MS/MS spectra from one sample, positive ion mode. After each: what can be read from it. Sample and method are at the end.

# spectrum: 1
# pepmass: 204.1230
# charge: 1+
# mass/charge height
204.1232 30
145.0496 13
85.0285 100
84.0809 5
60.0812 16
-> Composition C9H18NO4+; not identified further. Likely class: Carboxylic acids and derivatives. tR 0.3 min.
Annotated peaks: 204.1232: C9H18NO4+ precursor | 145.0496: C6H9O4+ (loss of C3H9N) | 85.0285: C4H5O2+ | 84.0809: C5H10N+ | 60.0812: C3H10N+

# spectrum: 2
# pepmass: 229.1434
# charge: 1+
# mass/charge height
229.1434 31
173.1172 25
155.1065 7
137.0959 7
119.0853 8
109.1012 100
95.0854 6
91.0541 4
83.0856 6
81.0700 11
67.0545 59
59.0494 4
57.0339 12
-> C12H21O4+; most likely C12H20O4 as [M+H]+. No structure assigned. tR 3.5 min.
Annotated peaks: 229.1434: C12H21O4+ precursor | 173.1172: C9H17O3+ (loss of C3H4O) | 155.1065: C9H15O2+ (loss of C3H6O2) | 137.0959: C9H13O+ (loss of C3H8O3) | 119.0853: C9H11+ | 109.1012: C8H13+ | 95.0854: C7H11+ | 91.0541: C7H7+ | 83.0856: C6H11+ | 81.0700: C6H9+ | 67.0545: C5H7+ | 59.0494: C3H7O+ | 57.0339: C3H5O+

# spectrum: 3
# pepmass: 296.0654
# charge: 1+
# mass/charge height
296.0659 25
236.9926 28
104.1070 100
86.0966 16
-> [M+K]+ of C8H20NO6P: Glycero-3-phosphocholine, C[N+](C)(C)CCOP(=O)([O-])OCC(O)CO. Likely class: Glycerophospholipids. tR 0.2 min.
Annotated peaks: 296.0659: C8H20KNO6P+ precursor | 236.9926: C5H11KO6P+ (*CCOP(=O)([O-])OCC(O)CO) | 104.1070: C5H14NO+ choline | 86.0966: C5H12N+
Ranked candidates for C8H20NO6P [M+K]+: Glycero-3-phosphocholine, C[N+](C)(C)CCOP(=O)([O-])OCC(O)CO (95%) | not listed (5%)

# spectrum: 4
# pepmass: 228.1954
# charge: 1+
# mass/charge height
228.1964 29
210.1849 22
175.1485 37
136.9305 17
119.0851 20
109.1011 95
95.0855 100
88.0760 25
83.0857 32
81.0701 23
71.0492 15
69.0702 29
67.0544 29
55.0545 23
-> C13H26NO2+; most likely C13H25NO2 as [M+H]+. No structure assigned. tR 4.5 min.
Annotated peaks: 228.1964: C13H26NO2+ precursor | 210.1849: C13H24NO+ (loss of H2O) | 175.1485: C13H19+ (loss of 2 H2O + NH3) | 119.0851: C9H11+ | 109.1011: C8H13+ | 95.0855: C7H11+ | 88.0760: C4H10NO+ | 83.0857: C6H11+ | 81.0701: C6H9+ | 71.0492: C4H7O+ | 69.0702: C5H9+ | 67.0544: C5H7+ | 55.0545: C4H7+

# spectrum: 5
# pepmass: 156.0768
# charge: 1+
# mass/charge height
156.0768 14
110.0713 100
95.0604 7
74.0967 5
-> [M+H]+, C6H9N3O2, NC(Cc1cnc[nH]1)C(=O)O, histidine [level 2]. Compound class: Organic acids and derivatives / Carboxylic acids and derivatives. tR 0.2 min.
Annotated peaks: 156.0768: C6H10N3O2+ precursor | 110.0713: C5H8N3+ histidine immonium | 95.0604: C5H7N2+ (loss of CH3NO2)

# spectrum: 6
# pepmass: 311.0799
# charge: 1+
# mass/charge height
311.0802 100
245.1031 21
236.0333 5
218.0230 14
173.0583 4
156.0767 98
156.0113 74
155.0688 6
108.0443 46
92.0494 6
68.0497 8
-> Sulfadimethoxine, C12H14N4O4S, [M+H]+, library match (level 2). SMILES COc1cc(NS(=O)(=O)c2ccc(N)cc2)nc(OC)n1 The isomer Sulfadoxine (COc1ncnc(NS(=O)(=O)c2ccc(N)cc2)c1OC) fits about as well. tR 3.5 min.
Annotated peaks: 311.0802: C12H15N4O4S+ precursor | 245.1031: C12H13N4O2+ (loss of H2O2S) | 218.0230: C6H8N3O4S+ (loss of C6H7N) | 156.0767: C6H10N3O2+ | 156.0113: C6H6NO2S+ | 108.0443: C6H6NO+ | 92.0494: C6H6N+

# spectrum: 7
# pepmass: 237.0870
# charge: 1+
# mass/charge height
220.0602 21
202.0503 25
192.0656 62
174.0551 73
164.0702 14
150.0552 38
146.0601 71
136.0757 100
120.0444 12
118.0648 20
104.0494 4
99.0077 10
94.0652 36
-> [M+H]+, C11H12N2O4, NC(CC(=O)c1ccccc1NC=O)C(=O)O, Formylkynurenine [level 2]. tR 0.5 min.
Annotated peaks: 220.0602: C11H10NO4+ (loss of NH3) | 202.0503: C11H8NO3+ (loss of H2O + NH3) | 192.0656: C10H10NO3+ (loss of CH3NO) | 174.0551: C10H8NO2+ (loss of CH5NO2) | 164.0702: C9H10NO2+ (*CC(=O)c1ccccc1NC=O) | 150.0552: C8H8NO2+ (*C(=O)c1ccccc1NC=O) | 146.0601: C9H8NO+ (loss of C2H5NO3) | 136.0757: C8H10NO+ | 120.0444: C7H6NO+ (*c1ccccc1NC=O) | 118.0648: C8H8N+ | 104.0494: C7H6N+ | 99.0077: C4H3O3+ | 94.0652: C6H8N+

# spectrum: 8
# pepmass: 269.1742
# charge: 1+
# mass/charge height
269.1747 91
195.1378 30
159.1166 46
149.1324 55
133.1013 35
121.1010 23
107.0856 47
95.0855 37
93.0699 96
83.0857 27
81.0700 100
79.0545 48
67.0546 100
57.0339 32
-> Composition C15H25O4+; not identified further. tR 4.4 min.
Annotated peaks: 269.1747: C15H25O4+ precursor | 195.1378: C12H19O2+ (loss of C3H6O2) | 159.1166: C12H15+ | 149.1324: C11H17+ | 133.1013: C10H13+ | 121.1010: C9H13+ | 107.0856: C8H11+ | 95.0855: C7H11+ | 93.0699: C7H9+ | 83.0857: C6H11+ | 81.0700: C6H9+ | 79.0545: C6H7+ | 67.0546: C5H7+ | 57.0339: C3H5O+

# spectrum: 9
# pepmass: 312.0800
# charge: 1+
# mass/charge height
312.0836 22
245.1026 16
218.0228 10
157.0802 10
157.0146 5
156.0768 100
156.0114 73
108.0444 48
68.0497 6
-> Ion C16H14N3O2S+; neutral C16H13N3O2S, RDBE 12; structure open. tR 4.0 min.
Annotated peaks: 312.0836: C16H14N3O2S+ precursor | 156.0114: C6H6NO2S+ | 108.0444: C6H6NO+ | 68.0497: C4H6N+

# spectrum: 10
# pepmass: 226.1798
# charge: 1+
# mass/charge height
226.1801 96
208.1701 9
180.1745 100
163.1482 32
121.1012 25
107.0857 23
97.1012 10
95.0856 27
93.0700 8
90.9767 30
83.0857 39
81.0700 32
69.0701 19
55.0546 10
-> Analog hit: FA 13:1;O2 | [M+H-H2O]+ | delta -0.9840 | +HN -O. Ion formula C13H24NO2+. The link is tentative. tR 4.2 min.
Annotated peaks: 226.1801: C13H24NO2+ precursor | 180.1745: C12H22N+ (loss of CH2O2) | 163.1482: C12H19+ (loss of CH5NO2) | 121.1012: C9H13+ | 107.0857: C8H11+ | 97.1012: C7H13+ | 95.0856: C7H11+ | 93.0700: C7H9+ | 83.0857: C6H11+ | 81.0700: C6H9+ | 69.0701: C5H9+ | 55.0546: C4H7+

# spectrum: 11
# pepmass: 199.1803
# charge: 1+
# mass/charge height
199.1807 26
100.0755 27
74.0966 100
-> C11H23N2O+; most likely C11H22N2O as [M+H]+. No structure assigned. Likely class: Organic carbonic acids and derivatives. tR 3.1 min.
Annotated peaks: 199.1807: C11H23N2O+ precursor | 100.0755: C5H10NO+ (loss of C6H13N) | 74.0966: C4H12N+
Ranked candidates for C11H22N2O [M+H]+: 3-cyclohexyl-1,1-diethylurea, CCN(CC)C(=O)NC1CCCCC1 (20%) | not listed (80%)

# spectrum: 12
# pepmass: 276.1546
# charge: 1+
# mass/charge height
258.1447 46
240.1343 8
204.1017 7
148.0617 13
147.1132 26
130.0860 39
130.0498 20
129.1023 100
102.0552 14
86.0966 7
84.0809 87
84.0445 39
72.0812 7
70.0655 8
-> C11H22N3O5+; most likely C11H21N3O5 as [M+H]+. No structure assigned. Likely class: Carboxylic acids and derivatives. tR 0.3 min.
Annotated peaks: 258.1447: C11H20N3O4+ (loss of H2O) | 240.1343: C11H18N3O3+ (loss of 2 H2O) | 147.1132: C6H15N2O2+ | 130.0860: C6H12NO2+ | 130.0498: C5H8NO3+ | 129.1023: C6H13N2O+ | 102.0552: C4H8NO2+ | 86.0966: C5H12N+ | 84.0809: C5H10N+ | 84.0445: C4H6NO+ | 72.0812: C4H10N+ | 70.0655: C4H8N+
Ranked candidates for C11H21N3O5 [M+H]+: H-Glu-Lys-OH, NCCCCC(NC(=O)C(N)CCC(=O)O)C(=O)O (44%) | gamma-Glutamyllysine, NCCCCC(NC(=O)CCC(N)C(=O)O)C(=O)O (20%) | lysylglutamic acid, NCCCCC(N)C(=O)NC(CCC(=O)O)C(=O)O (11%) | not listed (25%)

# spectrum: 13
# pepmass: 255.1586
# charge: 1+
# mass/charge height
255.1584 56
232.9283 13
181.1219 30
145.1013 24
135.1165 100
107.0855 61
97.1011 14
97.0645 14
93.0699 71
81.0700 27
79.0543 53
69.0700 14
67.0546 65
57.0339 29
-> Composition C14H23O4+; not identified further. tR 3.8 min.
Annotated peaks: 255.1584: C14H23O4+ precursor | 181.1219: C11H17O2+ (loss of C3H6O2) | 145.1013: C11H13+ | 135.1165: C10H15+ | 107.0855: C8H11+ | 97.1011: C7H13+ | 97.0645: C6H9O+ | 93.0699: C7H9+ | 81.0700: C6H9+ | 79.0543: C6H7+ | 69.0700: C5H9+ | 67.0546: C5H7+ | 57.0339: C3H5O+

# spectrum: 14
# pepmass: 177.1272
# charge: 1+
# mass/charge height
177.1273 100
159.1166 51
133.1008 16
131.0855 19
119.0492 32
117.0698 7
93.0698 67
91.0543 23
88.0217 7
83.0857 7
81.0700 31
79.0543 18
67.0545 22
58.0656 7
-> Composition C12H17O+; not identified further. tR 4.2 min.
Annotated peaks: 177.1273: C12H17O+ precursor | 159.1166: C12H15+ (loss of H2O) | 133.1008: C10H13+ (loss of C2H4O) | 131.0855: C10H11+ (loss of C2H6O) | 119.0492: C8H7O+ (loss of C4H10) | 117.0698: C9H9+ (loss of C3H8O) | 93.0698: C7H9+ (loss of C5H8O) | 91.0543: C7H7+ (loss of C5H10O) | 83.0857: C6H11+ (loss of C6H6O) | 81.0700: C6H9+ (loss of C6H8O) | 79.0543: C6H7+ (loss of C6H10O) | 67.0545: C5H7+

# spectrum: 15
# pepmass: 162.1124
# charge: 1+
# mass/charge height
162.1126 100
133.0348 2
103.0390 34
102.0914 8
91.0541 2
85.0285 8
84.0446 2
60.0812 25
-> Composition C7H16NO3+; not identified further. Likely class: Organonitrogen compounds. tR 0.2 min.
Annotated peaks: 162.1126: C7H16NO3+ precursor | 103.0390: C4H7O3+ (loss of C3H9N) | 102.0914: C5H12NO+ (loss of C2H4O2) | 91.0541: C7H7+ (loss of H9NO3) | 85.0285: C4H5O2+ (loss of C3H11NO) | 84.0446: C4H6NO+ (loss of C3H10O2) | 60.0812: C3H10N+

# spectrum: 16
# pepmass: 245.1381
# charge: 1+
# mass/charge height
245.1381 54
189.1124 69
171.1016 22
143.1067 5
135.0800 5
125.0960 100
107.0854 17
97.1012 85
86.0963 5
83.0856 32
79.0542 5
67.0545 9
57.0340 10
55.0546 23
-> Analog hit: Diethyl 2-methyl-3-oxosuccinate | CCOC(=O)C(=O)C(C)C(=O)OCC | [M+H]+ | delta +42.0470 | +C3H6. That gives C12H20O5 ([M+H]+). The formula is firmer than the structure. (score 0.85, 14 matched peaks). tR 2.9 min.
Annotated peaks: 245.1381: C12H21O5+ precursor | 189.1124: C9H17O4+ (loss of C3H4O) | 171.1016: C9H15O3+ (loss of C3H6O2) | 135.0800: C9H11O+ | 125.0960: C8H13O+ | 107.0854: C8H11+ | 97.1012: C7H13+ | 83.0856: C6H11+ | 79.0542: C6H7+ | 67.0545: C5H7+ | 57.0340: C3H5O+ | 55.0546: C4H7+

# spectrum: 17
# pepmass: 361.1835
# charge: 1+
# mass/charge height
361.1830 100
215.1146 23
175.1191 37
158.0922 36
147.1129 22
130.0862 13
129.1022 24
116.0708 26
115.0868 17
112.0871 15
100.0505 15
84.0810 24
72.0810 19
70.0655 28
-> C13H25N6O6+; most likely C13H24N6O6 as [M+H]+. No structure assigned. Likely class: Polypeptides. tR 0.3 min.
Annotated peaks: 361.1830: C13H25N6O6+ precursor | 215.1146: C8H15N4O3+ | 175.1191: C6H15N4O2+ | 158.0922: C6H12N3O2+ | 147.1129: C6H15N2O2+ | 130.0862: C6H12NO2+ | 129.1022: C6H13N2O+ | 116.0708: C5H10NO2+ | 115.0868: C5H11N2O+ | 112.0871: C5H10N3+ | 100.0505: C3H6N3O+ | 84.0810: C5H10N+ | 72.0810: C4H10N+ | 70.0655: C4H8N+

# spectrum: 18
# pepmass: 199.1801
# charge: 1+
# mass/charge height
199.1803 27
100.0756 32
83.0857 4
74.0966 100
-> C11H23N2O+; most likely C11H22N2O as [M+H]+. No structure assigned. Likely class: Organic carbonic acids and derivatives. tR 3.7 min.
Annotated peaks: 199.1803: C11H23N2O+ precursor | 100.0756: C5H10NO+ (loss of C6H13N) | 83.0857: C6H11+ | 74.0966: C4H12N+
Ranked candidates for C11H22N2O [M+H]+: 3-cyclohexyl-1,1-diethylurea, CCN(CC)C(=O)NC1CCCCC1 (20%) | not listed (80%)

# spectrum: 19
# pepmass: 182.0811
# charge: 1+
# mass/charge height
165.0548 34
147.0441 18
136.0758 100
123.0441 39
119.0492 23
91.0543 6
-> C9H11NO3, seen as [M+H]+. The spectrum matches Tyrosine, NC(Cc1ccc(O)cc1)C(=O)O (MSI level 2). tR 0.3 min.
Annotated peaks: 165.0548: C9H9O3+ (loss of NH3) | 147.0441: C9H7O2+ (loss of H2O + NH3) | 136.0758: C8H10NO+ (loss of CH2O2) | 123.0441: C7H7O2+ (loss of C2H5NO) | 119.0492: C8H7O+ (loss of CH5NO2) | 91.0543: C7H7+ (loss of C2H5NO3)

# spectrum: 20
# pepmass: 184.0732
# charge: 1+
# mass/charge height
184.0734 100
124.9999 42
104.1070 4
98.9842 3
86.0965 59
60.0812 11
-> Composition C5H15NO4P+; not identified further. tR 0.3 min.
Annotated peaks: 184.0734: C5H15NO4P+ precursor | 124.9999: C2H6O4P+ (loss of C3H9N) | 104.1070: C5H14NO+ (loss of HPO3) | 98.9842: H4O4P+ (loss of C5H11N) | 86.0965: C5H12N+ (loss of H3PO4) | 60.0812: C3H10N+
Ranked candidates for C5H14NO4P [M]+: Phosphocholine, C[N+](C)(C)CCOP(=O)([O-])O (48%) | not listed (52%)

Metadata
Acquired on: Q Exactive
Run type: blank
Method: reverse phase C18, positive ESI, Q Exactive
Study: ABX 3D Mouse Plates 1-16
Keywords: 3DMouse
